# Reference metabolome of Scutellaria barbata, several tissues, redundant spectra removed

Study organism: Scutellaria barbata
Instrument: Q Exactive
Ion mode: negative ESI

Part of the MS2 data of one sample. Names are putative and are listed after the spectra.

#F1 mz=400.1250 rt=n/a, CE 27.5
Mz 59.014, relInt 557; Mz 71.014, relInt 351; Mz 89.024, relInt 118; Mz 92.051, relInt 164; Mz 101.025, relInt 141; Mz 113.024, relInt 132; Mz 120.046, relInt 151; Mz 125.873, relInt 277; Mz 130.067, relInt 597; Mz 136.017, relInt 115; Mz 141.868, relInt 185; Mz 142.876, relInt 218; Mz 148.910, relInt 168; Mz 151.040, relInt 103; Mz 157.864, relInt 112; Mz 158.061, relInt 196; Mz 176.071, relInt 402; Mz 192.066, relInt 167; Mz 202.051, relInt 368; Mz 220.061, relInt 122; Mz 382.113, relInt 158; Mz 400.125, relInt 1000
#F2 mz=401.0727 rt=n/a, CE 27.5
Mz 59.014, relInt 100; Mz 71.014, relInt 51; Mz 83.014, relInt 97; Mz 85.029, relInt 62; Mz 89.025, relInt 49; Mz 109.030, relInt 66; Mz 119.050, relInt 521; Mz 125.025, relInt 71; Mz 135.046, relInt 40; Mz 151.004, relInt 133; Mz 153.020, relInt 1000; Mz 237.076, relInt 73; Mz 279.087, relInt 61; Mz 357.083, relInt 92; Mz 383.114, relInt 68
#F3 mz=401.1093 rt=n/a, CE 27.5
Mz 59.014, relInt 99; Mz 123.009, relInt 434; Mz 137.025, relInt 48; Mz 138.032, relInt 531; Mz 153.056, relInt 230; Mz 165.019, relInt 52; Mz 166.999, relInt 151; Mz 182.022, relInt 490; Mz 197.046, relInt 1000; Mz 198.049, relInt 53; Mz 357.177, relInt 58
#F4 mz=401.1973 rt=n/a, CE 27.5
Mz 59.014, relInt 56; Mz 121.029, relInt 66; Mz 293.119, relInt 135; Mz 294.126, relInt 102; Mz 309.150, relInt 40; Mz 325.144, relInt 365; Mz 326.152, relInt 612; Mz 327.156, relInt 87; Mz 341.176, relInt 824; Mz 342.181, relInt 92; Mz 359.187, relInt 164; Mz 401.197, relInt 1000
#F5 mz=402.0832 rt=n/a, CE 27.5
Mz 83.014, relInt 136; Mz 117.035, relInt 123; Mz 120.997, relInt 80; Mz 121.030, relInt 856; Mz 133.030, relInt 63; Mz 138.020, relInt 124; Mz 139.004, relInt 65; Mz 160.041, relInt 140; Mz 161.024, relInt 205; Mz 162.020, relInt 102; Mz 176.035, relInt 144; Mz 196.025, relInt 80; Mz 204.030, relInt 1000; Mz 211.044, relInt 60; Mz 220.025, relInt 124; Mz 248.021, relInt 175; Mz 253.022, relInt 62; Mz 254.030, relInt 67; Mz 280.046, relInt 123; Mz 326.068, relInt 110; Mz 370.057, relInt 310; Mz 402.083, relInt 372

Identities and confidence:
F1 (400.1250): C17H22NO10-; most likely C17H23NO10 as [M-H]-. No structure assigned.
Peak assignments: 59.014: C2H3O2-; 71.014: C3H3O2-; 89.024: C3H5O3-; 92.051: C6H6N-; 101.025: C4H5O3-; 113.024: C5H5O3-; 120.046: C7H6NO-; 130.067: C9H8N-; 136.017: C7H4O3-•; 151.040: C8H7O3-; 158.061: C10H8NO-; 176.071: C10H10NO2-; 192.066: C10H10NO3-; 202.051: C11H8NO3- (C6H14O7 lost); 220.061: C11H10NO4- (C6H12O6 lost); 400.125: C17H22NO10- precursor
F2 (401.0727): C16H17O12-; most likely C16H18O12 as [M-H]-. No structure assigned. Confidence 0.82.
Peak assignments: 59.014: C2H3O2-; 71.014: C3H3O2-; 83.014: C4H3O2-; 85.029: C4H5O2-; 89.025: C3H5O3-; 109.030: C6H5O2-; 119.050: C8H7O-; 125.025: C6H5O3-; 135.046: C8H7O2-; 153.020: C7H5O4-; 237.076: C12H13O5- (C4H4O7 lost); 279.087: C14H15O6- (C2H2O6 lost); 357.083: C15H17O10- (CO2 lost)
F3 (401.1093): C17H21O11-; most likely C17H22O11 as [M-H]-. No structure assigned. Likely class: Tannins. Confidence 0.98.
Chance of each structure for C17H22O11 [M-H]-: COc1cc(C(=O)O)cc(OC)c1OC1OC(COC(C)=O)C(O)C(O)C1O (in silico), p=0.11; none of these, p=0.89
Peak assignments: 59.014: C2H3O2-; 137.025: C7H5O3-; 138.032: C7H6O3-•; 153.056: C8H9O3-; 165.019: C8H5O4-; 182.022: C8H6O5-•; 197.046: C9H9O5-
F4 (401.1973): Ion formula C23H29O6-; adduct and structure open.
Peak assignments: 59.014: C2H3O2-; 121.029: C7H5O2-; 294.126: C19H18O3-•; 309.150: C20H21O3- (C3H8O3 lost); 325.144: C20H21O4- (C3H8O2 lost); 326.152: C20H22O4-•; 341.176: C21H25O4- (C2H4O2 lost); 359.187: C21H27O5- (C2H2O lost); 401.197: C23H29O6- precursor
F5 (402.0832): C19H16NO9-; most likely C19H17NO9 as [M-H]-. No structure assigned. Confidence 0.98.
Peak assignments: 83.014: C4H3O2-; 117.035: C8H5O-; 121.030: C7H5O2-; 133.030: C8H5O2-; 138.020: C6H4NO3-; 160.041: C9H6NO2-; 161.024: C9H5O3-; 176.035: C9H6NO3-; 196.025: C8H6NO5-; 204.030: C10H6NO4- (C9H10O5 lost); 220.025: C10H6NO5- (C9H10O4 lost); 248.021: C11H6NO6- (C8H10O3 lost); 280.046: C12H10NO7- (C7H6O2 lost); 326.068: C17H12NO6- (C2H4O3 lost); 370.057: C18H12NO8- (CH4O lost); 402.083: C19H16NO9- precursor
